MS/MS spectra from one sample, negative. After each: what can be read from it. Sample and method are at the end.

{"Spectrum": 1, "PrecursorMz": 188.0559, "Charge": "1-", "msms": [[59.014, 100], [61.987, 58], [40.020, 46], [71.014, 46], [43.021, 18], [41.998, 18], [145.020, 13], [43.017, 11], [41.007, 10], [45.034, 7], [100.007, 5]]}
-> Composition C7H10NO5-; not identified further. (p = 0.99). RT = 105 s Energy setting: 30.
Assigned peaks: 71.014 C3H3O2- | 59.014 C2H3O2- | 45.034 C2H5O- | 43.017 C2H3O- | 41.998 CNO- | 40.020 C2H2N-

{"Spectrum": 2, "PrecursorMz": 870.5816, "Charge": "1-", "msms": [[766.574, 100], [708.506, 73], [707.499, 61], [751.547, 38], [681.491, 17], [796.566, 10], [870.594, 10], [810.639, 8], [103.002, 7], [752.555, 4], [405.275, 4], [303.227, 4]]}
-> Composition C47H85NO11P-; not identified further. This ion alone may not settle the call. (p = 0.94). RT = 113 s Energy setting: 30.
Assigned peaks: 870.594 precursor | 752.555 C43H79NO7P- | 751.547 C40H80O10P- | 707.499 C41H72O7P- | 103.002 C3H3O4-

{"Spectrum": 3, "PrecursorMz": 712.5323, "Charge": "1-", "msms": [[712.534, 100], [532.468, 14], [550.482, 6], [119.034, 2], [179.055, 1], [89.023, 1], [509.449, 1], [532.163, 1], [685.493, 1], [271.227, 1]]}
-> Ion C40H74NO9-, likely [M-H]- of C40H75NO9; structure open. Likely class: Sphingolipids. (p = 0.99). RT = 117 s Energy setting: 30.
Assigned peaks: 712.534 precursor | 550.482 C34H64NO4- | 532.468 C34H62NO3- | 271.227 C16H31O3- | 179.055 C6H11O6- | 119.034 C4H7O4- | 89.023 C3H5O3-

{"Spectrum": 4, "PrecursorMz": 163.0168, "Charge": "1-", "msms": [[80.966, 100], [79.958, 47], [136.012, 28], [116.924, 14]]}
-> Ion C4H7N2O3S-, likely [M-H]- of C4H8N2O3S; structure open. (p = 1.00). RT = 70 s Energy setting: 30.
Possible structures for C4H8N2O3S [M-H]- (probability): 24% 2-(cyanomethylamino)ethanesulfonic acid, N#CCNCCS(=O)(=O)O | 4% N#CC(N)CCS(=O)(=O)O (in silico) | 72% not listed
Assigned peaks: 80.966 HO3S-

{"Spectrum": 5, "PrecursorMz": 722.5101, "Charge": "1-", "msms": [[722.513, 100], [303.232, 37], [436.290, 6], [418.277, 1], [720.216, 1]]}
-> Ion C41H73NO7P-, likely [M-H]- of C41H74NO7P; structure open. Likely class: Glycerophospholipids. (p = 1.00). RT = 105 s Energy setting: 30.
Assigned peaks: 722.513 precursor | 303.232 C20H31O2-

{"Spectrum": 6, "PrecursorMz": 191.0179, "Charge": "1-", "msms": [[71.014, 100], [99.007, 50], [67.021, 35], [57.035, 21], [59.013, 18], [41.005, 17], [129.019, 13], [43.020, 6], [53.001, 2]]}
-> Ion C6H7O7-, likely [M-H]- of C6H8O7; structure open. (p = 0.99). RT = 93 s Energy setting: 30.
Possible structures for C6H8O7 [M-H]- (probability): 14% Citric acid, O=C(O)CC(O)(CC(=O)O)C(=O)O | 12% 3,5,6-trihydroxy-4-oxooxane-2-carboxylic acid, O=C1C(O)C(O)OC(C(=O)O)C1O | 10% Isocitric acid, O=C(O)CC(C(=O)O)C(O)C(=O)O | 8% Glucaro-1,4-lactone, O=C1OC(C(O)C(=O)O)C(O)C1O | 56% not listed
Assigned peaks: 129.019 C5H5O4- | 71.014 C3H3O2- | 59.013 C2H3O2- | 57.035 C3H5O- | 43.020 C2H3O- | 41.005 C2HO-

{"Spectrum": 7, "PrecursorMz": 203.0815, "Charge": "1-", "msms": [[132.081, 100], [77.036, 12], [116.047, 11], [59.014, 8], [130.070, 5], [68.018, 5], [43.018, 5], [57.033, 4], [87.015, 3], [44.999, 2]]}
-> Best ion formula, uncertain: C11H11N2O2-. (p = 0.60). RT = 105 s Energy setting: 30.
Assigned peaks: 132.081 C9H10N- | 59.014 C2H3O2- | 43.018 C2H3O-

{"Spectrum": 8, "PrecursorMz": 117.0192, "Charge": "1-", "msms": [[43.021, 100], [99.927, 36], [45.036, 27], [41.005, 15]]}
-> Ion C4H5O4-, likely [M-H]- of C4H6O4; structure open. (p = 0.99). RT = 68 s Energy setting: 30.
Possible structures for C4H6O4 [M-H]- (probability): 36% 2-ethoxy-2-oxoacetic acid, CCOC(=O)C(=O)O | 64% not listed
Assigned peaks: 45.036 C2H5O- | 43.021 C2H3O- | 41.005 C2HO-

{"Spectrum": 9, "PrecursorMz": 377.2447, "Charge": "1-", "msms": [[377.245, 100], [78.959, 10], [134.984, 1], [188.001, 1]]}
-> Ion C19H38O5P-, likely [M-H]- of C19H39O5P; structure open. (p = 0.97). RT = 68 s Energy setting: 30.
Possible structures for C19H39O5P [M-H]- (probability): 12% CCCCCCCCCCCCCCCCOCC1COP(=O)(O)O1 | 88% not listed
Assigned peaks: 377.245 precursor | 134.984 C3H4O4P- | 78.959 O3P-

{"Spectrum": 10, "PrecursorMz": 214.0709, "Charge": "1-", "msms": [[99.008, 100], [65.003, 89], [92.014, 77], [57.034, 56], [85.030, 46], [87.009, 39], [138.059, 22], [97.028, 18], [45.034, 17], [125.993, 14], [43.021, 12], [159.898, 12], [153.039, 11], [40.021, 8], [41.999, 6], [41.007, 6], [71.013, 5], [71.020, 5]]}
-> Best ion formula, uncertain: C9H12NO5-. (p = 0.53). RT = 68 s Energy setting: 30.
Assigned peaks: 99.008 C4H3O3- | 97.028 C5H5O2- | 87.009 C3H3O3- | 85.030 C4H5O2- | 71.013 C3H3O2- | 65.003 C4HO- | 57.034 C3H5O- | 45.034 C2H5O- | 41.999 CNO- | 40.021 C2H2N-

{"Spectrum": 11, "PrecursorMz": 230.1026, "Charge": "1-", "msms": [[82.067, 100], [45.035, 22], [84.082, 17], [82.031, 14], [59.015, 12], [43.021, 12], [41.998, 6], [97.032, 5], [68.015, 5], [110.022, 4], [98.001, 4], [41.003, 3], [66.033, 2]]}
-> Ion C10H16NO5-, likely [M-H]- of C10H17NO5; structure open. Likely class: Carboxylic acids and derivatives. (p = 0.96). RT = 76 s Energy setting: 30.
Possible structures for C10H17NO5 [M-H]- (probability): 19% CCOC(=O)C(=O)NC(CC(C)C)C(=O)O (in silico) | 81% not listed
Assigned peaks: 84.082 C5H10N- | 82.067 C5H8N- | 82.031 C4H4NO- | 68.015 C3H2NO- | 59.015 C2H3O2- | 45.035 C2H5O- | 41.998 CNO-

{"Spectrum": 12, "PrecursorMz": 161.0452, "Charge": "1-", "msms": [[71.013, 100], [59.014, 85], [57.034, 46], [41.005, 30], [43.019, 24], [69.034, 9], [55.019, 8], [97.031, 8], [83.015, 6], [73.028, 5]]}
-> Composition C6H9O5-; not identified further. (p = 1.00). RT = 109 s Energy setting: 30.
Assigned peaks: 97.031 C5H5O2- | 83.015 C4H3O2- | 73.028 C3H5O2- | 71.013 C3H3O2- | 69.034 C4H5O- | 59.014 C2H3O2- | 57.034 C3H5O- | 55.019 C3H3O- | 43.019 C2H3O- | 41.005 C2HO-

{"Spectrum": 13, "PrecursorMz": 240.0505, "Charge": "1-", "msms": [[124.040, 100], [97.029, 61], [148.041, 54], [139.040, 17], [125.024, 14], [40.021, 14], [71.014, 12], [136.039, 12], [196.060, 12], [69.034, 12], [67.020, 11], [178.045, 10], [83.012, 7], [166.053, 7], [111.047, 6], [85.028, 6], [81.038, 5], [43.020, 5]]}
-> Ion C10H10NO6-, likely [M-H]- of C10H11NO6; structure open. (p = 0.82). RT = 72 s Energy setting: 30.
Assigned peaks: 196.060 C9H10NO4- | 148.041 C8H6NO2- | 139.040 C7H7O3- | 136.039 C7H6NO2- | 125.024 C6H5O3- | 124.040 C6H6NO2- | 97.029 C5H5O2- | 85.028 C4H5O2- | 71.014 C3H3O2- | 69.034 C4H5O- | 67.020 C4H3O- | 43.020 C2H3O- | 40.021 C2H2N-

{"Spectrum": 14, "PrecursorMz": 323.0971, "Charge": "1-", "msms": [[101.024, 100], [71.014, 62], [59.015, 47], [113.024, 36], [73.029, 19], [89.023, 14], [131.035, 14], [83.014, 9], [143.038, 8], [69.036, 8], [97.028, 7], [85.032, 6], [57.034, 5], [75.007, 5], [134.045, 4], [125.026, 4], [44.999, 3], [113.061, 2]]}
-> Composition C12H19O10-; not identified further. May be an in-source fragment. (p = 1.00). RT = 106 s Energy setting: 30.
Assigned peaks: 131.035 C5H7O4- | 113.024 C5H5O3- | 101.024 C4H5O3- | 97.028 C5H5O2- | 89.023 C3H5O3- | 83.014 C4H3O2- | 75.007 C2H3O3- | 73.029 C3H5O2- | 71.014 C3H3O2- | 69.036 C4H5O- | 59.015 C2H3O2- | 57.034 C3H5O-

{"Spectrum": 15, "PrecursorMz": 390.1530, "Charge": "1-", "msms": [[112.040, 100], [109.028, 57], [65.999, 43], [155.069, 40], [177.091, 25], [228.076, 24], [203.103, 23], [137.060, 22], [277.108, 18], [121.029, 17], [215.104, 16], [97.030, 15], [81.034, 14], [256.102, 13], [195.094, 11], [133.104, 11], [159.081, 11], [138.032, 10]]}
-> Ion C20H24NO7-, likely [M-H]- of C20H25NO7; structure open. (p = 0.91). RT = 105 s Energy setting: 30.
Assigned peaks: 277.108 C15H17O5- | 177.091 C11H13O2- | 159.081 C11H11O- | 137.060 C8H9O2- | 121.029 C7H5O2- | 112.040 C5H6NO2- | 109.028 C6H5O2- | 97.030 C5H5O2- | 81.034 C5H5O- | 65.999 C3NO-

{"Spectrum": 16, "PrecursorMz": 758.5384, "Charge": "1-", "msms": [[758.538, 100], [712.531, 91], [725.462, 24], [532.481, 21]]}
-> Composition C41H76NO11-; not identified further. Likely class: Sphingolipids. This ion alone may not settle the call. (p = 0.96). RT = 116 s Energy setting: 30.
Assigned peaks: 758.538 precursor | 712.531 C40H74NO9-

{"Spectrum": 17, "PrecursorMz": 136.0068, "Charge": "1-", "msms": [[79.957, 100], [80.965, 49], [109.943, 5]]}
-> Ion C3H6NO3S-, likely [M-H]- of C3H7NO3S; structure open. (p = 0.98). RT = 78 s Energy setting: 30.
Possible structures for C3H7NO3S [M-H]- (probability): 21% 3-iminopropane-1-sulfonic acid, N=CCCS(=O)(=O)O | 14% 1-aminocyclopropane-1-sulfonic acid, NC1(S(=O)(=O)O)CC1 | 5% 1-aminoprop-2-ene-1-sulfonic acid, C=CC(N)S(=O)(=O)O | 60% not listed
Assigned peaks: 80.965 HO3S-

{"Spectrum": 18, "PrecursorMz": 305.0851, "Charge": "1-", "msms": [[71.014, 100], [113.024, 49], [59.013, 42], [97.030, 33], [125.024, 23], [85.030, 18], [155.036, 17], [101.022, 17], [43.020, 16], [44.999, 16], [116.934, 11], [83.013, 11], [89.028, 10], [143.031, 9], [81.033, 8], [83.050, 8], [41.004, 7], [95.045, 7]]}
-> Ion C12H17O9-, likely [M-H]- of C12H18O9; structure open. (p = 0.74). RT = 107 s Energy setting: 30.
Assigned peaks: 155.036 C7H7O4- | 125.024 C6H5O3- | 113.024 C5H5O3- | 97.030 C5H5O2- | 85.030 C4H5O2- | 83.050 C5H7O- | 83.013 C4H3O2- | 81.033 C5H5O- | 71.014 C3H3O2- | 59.013 C2H3O2- | 44.999 CHO2- | 43.020 C2H3O- | 41.004 C2HO-

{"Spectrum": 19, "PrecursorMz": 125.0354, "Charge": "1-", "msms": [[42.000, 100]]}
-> Composition C5H5N2O2-; not identified further. (p = 0.93). RT = 76 s Energy setting: 30.
Possible structures for C5H6N2O2 [M-H]- (probability): 21% Thymine, Cc1cnc(O)nc1O | 79% not listed
Assigned peaks: 42.000 CNO-

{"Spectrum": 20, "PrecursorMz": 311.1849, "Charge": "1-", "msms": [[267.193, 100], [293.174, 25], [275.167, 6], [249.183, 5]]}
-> Ion C17H27O5-, likely [M-H]- of C17H28O5; structure open. (p = 0.98). RT = 72 s Energy setting: 30.
Possible structures for C17H28O5 [M-H]- (probability): 35% 11-(2-hydroxy-3,4-dimethyl-5-oxofuran-2-yl)undecanoic acid, CC1=C(C)C(O)(CCCCCCCCCCC(=O)O)OC1=O | 65% not listed
Assigned peaks: 293.174 C17H25O4- | 275.167 C17H23O3- | 267.193 C16H27O3- | 249.183 C16H25O2-

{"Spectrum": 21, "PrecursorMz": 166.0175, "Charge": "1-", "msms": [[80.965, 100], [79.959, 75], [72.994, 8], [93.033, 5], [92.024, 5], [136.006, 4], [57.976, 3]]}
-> Composition C4H8NO4S-; not identified further. Likely class: Organic sulfonic acids and derivatives. (p = 1.00). RT = 111 s Energy setting: 30.
Assigned peaks: 136.006 C3H6NO3S- | 80.965 HO3S- | 72.994 C2HO3-

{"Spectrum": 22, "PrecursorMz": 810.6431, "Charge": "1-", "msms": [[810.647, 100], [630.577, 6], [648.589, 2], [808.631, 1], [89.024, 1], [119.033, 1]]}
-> Lipid HexCer 41:2;O3 (C47H89NO9, [M-H]-); chains and positions are not fixed. (p = 0.98). RT = 108 s Energy setting: 30.
Assigned peaks: 810.647 precursor | 648.589 C41H78NO4- | 630.577 C41H76NO3- | 119.033 C4H7O4- | 89.024 C3H5O3-

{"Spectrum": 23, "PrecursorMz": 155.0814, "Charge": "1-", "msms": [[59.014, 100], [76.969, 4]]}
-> Composition C7H11N2O2-; not identified further. (p = 0.97). RT = 115 s Energy setting: 30.
Assigned peaks: 59.014 C2H3O2-

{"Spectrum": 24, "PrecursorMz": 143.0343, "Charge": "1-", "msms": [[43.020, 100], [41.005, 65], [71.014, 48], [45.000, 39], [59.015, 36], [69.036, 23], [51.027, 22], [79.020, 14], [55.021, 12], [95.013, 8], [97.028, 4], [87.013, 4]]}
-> Composition C6H7O4-; not identified further. (p = 1.00). RT = 108 s Energy setting: 30.
Assigned peaks: 95.013 C5H3O2- | 79.020 C5H3O- | 71.014 C3H3O2- | 69.036 C4H5O- | 59.015 C2H3O2- | 55.021 C3H3O- | 45.000 CHO2- | 43.020 C2H3O-

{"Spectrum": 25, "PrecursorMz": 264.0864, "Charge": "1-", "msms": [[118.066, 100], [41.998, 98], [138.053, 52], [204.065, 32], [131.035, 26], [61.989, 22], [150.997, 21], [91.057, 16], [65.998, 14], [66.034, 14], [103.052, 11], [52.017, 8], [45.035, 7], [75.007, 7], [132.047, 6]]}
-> Best ion formula, uncertain: C13H14NO5-. Likely class: Carboxylic acids and derivatives. (p = 0.80). RT = 68 s Energy setting: 30.
Assigned peaks: 204.065 C11H10NO3- | 132.047 C8H6NO- | 131.035 C5H7O4- | 118.066 C8H8N- | 91.057 C7H7- | 75.007 C2H3O3- | 66.034 C4H4N- | 65.998 C3NO- | 45.035 C2H5O- | 41.998 CNO-

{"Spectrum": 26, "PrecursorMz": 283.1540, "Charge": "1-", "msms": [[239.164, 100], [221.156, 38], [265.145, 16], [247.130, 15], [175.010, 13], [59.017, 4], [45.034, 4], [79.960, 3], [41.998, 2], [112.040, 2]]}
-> Ion C15H23O5-, likely [M-H]- of C15H24O5; structure open. (p = 0.96). RT = 85 s Energy setting: 30.
Possible structures for C15H24O5 [M-H]- (probability): 29% Dayaolingzhilactone A, CC1=C(C)C(O)(CCCCCCCCC(=O)O)OC1=O | 17% CC1CCC2(C(C)C(=O)O)OC2C(C)C1CCC(=O)O | 54% not listed
Assigned peaks: 265.145 C15H21O4- | 239.164 C14H23O3- | 221.156 C14H21O2-

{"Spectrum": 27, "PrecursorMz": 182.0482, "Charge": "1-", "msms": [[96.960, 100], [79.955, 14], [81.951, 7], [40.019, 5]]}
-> Ion C5H12NO4S-, likely [M-H]- of C5H13NO4S; structure open. Likely class: Organic sulfuric acids and derivatives. (p = 0.93). RT = 107 s Energy setting: 30.
Assigned peaks: 96.960 HO4S- | 40.019 C2H2N-

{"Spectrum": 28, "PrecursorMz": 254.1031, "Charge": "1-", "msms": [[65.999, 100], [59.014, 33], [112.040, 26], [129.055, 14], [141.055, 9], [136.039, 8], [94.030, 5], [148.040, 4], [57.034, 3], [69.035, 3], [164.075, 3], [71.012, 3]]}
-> Ion C12H16NO5-, likely [M-H]- of C12H17NO5; structure open. (p = 0.75). RT = 73 s Energy setting: 30.
Assigned peaks: 148.040 C8H6NO2- | 141.055 C7H9O3- | 136.039 C7H6NO2- | 129.055 C6H9O3- | 112.040 C5H6NO2- | 94.030 C5H4NO- | 65.999 C3NO- | 59.014 C2H3O2-

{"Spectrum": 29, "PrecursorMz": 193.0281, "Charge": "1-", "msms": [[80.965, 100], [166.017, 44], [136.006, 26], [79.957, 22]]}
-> Ion C5H9N2O4S-, likely [M-H]- of C5H10N2O4S; structure open. (p = 0.99). RT = 112 s Energy setting: 30.
Assigned peaks: 166.017 C4H8NO4S- | 136.006 C3H6NO3S- | 80.965 HO3S-

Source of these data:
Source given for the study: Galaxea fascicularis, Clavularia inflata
Mass spectrometer: ABI Sciex 6600 TripleTOF
Time: 72 h
Material: whole coral holobiont
Treatment: control (27 °C)
Method: HILIC, negative mode
This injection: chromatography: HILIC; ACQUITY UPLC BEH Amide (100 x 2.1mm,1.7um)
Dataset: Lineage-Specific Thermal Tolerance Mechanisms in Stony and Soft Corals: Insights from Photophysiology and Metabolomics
